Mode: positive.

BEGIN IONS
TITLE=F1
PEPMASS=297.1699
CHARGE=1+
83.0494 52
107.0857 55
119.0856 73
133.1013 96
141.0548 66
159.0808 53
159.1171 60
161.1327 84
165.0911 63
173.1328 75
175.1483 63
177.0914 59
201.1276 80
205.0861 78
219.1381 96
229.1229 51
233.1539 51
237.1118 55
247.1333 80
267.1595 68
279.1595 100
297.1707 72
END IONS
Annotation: Ion formula C16H25O5+; adduct and structure open. Estimated probability 1.00. RT 460 s.
Peak formulas, by exact mass: 297.1707 precursor | 279.1595 C16H23O4+ loss of H2O | 267.1595 C15H23O4+ loss of CH2O | 247.1333 C15H19O3+ loss of CH6O2 | 237.1118 C13H17O4+ loss of C3H8O | 233.1539 C15H21O2+ loss of CH2O2 + H2O | 229.1229 C15H17O2+ loss of CH8O3 | 219.1381 C14H19O2+ loss of C2H6O3 | 201.1276 C14H17O+ loss of C2H8O4 | 177.0914 C11H13O2+ | 175.1483 C13H19+ | 173.1328 C13H17+ | 165.0911 C10H13O2+ | 161.1327 C12H17+ | 159.1171 C12H15+ | 159.0808 C11H11O+ | 141.0548 C7H9O3+ | 133.1013 C10H13+ | 119.0856 C9H11+ | 107.0857 C8H11+ | 83.0494 C5H7O+

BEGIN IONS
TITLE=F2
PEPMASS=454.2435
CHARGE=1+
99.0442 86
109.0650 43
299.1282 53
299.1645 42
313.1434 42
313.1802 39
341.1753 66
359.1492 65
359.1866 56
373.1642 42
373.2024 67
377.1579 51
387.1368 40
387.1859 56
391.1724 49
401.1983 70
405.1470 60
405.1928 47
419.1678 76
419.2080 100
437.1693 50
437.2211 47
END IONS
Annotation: Ion C23H36NO8+, likely [M+NH4]+ of C23H32O8; structure open. Estimated probability 0.95. RT 455 s.
Peak formulas, by exact mass: 419.2080 C23H31O7+ loss of H2O + NH3 | 373.2024 C22H29O5+ loss of CH7NO3 | 373.1642 C21H25O6+ loss of C2H11NO2 | 359.1866 C21H27O5+ loss of C2H9NO3 | 359.1492 C20H23O6+ loss of C3H13NO2 | 341.1753 C21H25O4+ | 313.1802 C20H25O3+ | 109.0650 C7H9O+ | 99.0442 C5H7O2+

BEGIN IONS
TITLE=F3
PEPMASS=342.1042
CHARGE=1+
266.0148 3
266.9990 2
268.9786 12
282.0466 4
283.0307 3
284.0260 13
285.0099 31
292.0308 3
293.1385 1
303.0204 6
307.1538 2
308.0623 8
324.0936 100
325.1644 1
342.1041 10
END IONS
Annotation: Unassigned. RT 457 s.

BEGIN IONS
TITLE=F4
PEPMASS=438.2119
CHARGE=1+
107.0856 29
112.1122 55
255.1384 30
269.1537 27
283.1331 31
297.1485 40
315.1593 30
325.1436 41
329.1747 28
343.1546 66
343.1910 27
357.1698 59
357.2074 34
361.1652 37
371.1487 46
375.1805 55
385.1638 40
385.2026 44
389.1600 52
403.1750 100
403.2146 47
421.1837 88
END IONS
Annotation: Ion formula C22H32NO8+; adduct and structure open. Estimated probability 1.00. RT 454 s.
Peak formulas, by exact mass: 403.1750 C22H27O7+ loss of H2O + NH3 | 389.1600 C21H25O7+ loss of CH7NO | 385.1638 C22H25O6+ loss of 2 H2O + NH3 | 375.1805 C21H27O6+ loss of CH5NO2 | 371.1487 C21H23O6+ loss of CH9NO2 | 361.1652 C20H25O6+ loss of C2H7NO2 | 357.1698 C21H25O5+ loss of CH7NO3 | 343.1910 C21H27O4+ loss of CH5NO4 | 343.1546 C20H23O5+ loss of C2H9NO3 | 329.1747 C20H25O4+ | 325.1436 C20H21O4+ | 315.1593 C19H23O4+ | 297.1485 C19H21O3+ | 269.1537 C18H21O2+ | 255.1384 C17H19O2+ | 107.0856 C8H11+

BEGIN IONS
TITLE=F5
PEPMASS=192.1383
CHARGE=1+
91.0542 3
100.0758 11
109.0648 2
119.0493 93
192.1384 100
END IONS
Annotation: Best structure, with high confidence: DEET, CCN(CC)C(=O)c1cccc(C)c1 (C12H17NO, [M+H]+). Estimated probability 0.94. RT 454 s.
Peak formulas, by exact mass: 192.1384 precursor | 119.0493 C8H7O+ from *C(=O)c1cccc(C)c1 | 100.0758 C5H10NO+ from *C(=O)N(CC)CC
Structure candidates for C12H17NO [M+H]+, most likely first: DEET, CCN(CC)C(=O)c1cccc(C)c1 (0.94) | something else (0.06)

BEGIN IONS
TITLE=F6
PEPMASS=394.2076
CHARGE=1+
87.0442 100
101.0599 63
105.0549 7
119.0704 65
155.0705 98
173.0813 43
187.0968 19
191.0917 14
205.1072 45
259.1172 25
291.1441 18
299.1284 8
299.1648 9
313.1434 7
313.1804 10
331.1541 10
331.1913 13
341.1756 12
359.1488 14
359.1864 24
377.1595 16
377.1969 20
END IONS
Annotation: Ion C17H32NO9+, likely [M+NH4]+ of C17H28O9; structure open. Estimated probability 0.99. RT 457 s.
Peak formulas, by exact mass: 291.1441 C13H23O7+ | 259.1172 C12H19O6+ | 205.1072 C9H17O5+ | 191.0917 C8H15O5+ | 187.0968 C9H15O4+ | 173.0813 C8H13O4+ | 155.0705 C8H11O3+ | 119.0704 C5H11O3+ | 105.0549 C4H9O3+ | 101.0599 C5H9O2+ | 87.0442 C4H7O2+

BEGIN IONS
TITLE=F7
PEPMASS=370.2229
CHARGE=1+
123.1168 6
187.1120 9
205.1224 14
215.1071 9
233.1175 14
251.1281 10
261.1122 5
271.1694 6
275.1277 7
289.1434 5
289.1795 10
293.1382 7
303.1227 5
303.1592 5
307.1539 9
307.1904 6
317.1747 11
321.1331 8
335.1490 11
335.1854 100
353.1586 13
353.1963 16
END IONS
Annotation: Ion C19H32NO6+, likely [M+NH4]+ of C19H28O6; structure open. Estimated probability 0.98. RT 451 s.
Peak formulas, by exact mass: 353.1963 C19H29O6+ loss of NH3 | 335.1854 C19H27O5+ loss of H2O + NH3 | 317.1747 C19H25O4+ loss of 2 H2O + NH3 | 307.1904 C18H27O4+ loss of CH5NO2 | 307.1539 C17H23O5+ loss of C2H9NO | 303.1592 C18H23O4+ loss of CH9NO2 | 293.1382 C16H21O5+ loss of C3H11NO | 289.1795 C18H25O3+ loss of CH7NO3 | 289.1434 C17H21O4+ loss of C2H11NO2 | 275.1277 C16H19O4+ loss of C3H13NO2 | 271.1694 C18H23O2+ loss of CH9NO4 | 251.1281 C14H19O4+ | 205.1224 C13H17O2+ | 187.1120 C13H15O+ | 123.1168 C9H15+

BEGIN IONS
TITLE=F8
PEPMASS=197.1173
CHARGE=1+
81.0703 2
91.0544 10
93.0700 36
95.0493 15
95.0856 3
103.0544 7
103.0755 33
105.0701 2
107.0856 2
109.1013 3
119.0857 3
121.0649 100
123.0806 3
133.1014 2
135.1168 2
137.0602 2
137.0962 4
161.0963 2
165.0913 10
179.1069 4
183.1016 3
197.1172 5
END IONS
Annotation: Ion formula C11H17O3+; adduct and structure open. Estimated probability 1.00. RT 450 s.
Peak formulas, by exact mass: 197.1172 precursor | 165.0913 C10H13O2+ loss of CH4O | 137.0962 C9H13O+ loss of C2H4O2 | 121.0649 C8H9O+ loss of C3H8O2 | 103.0755 C5H11O2+ loss of C6H6O | 103.0544 C8H7+ loss of C3H10O3 | 95.0493 C6H7O+ | 93.0700 C7H9+ | 91.0544 C7H7+

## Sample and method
Source given for the study: environmental samples
MS platform: Q Exactive
Study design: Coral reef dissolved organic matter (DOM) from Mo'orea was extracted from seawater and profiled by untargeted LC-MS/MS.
Material: seawater DOM (PPL extract)
Setting: coral reef, Mo'orea
Method: Q Exactive LC-MS/MS, PPL extract
Title: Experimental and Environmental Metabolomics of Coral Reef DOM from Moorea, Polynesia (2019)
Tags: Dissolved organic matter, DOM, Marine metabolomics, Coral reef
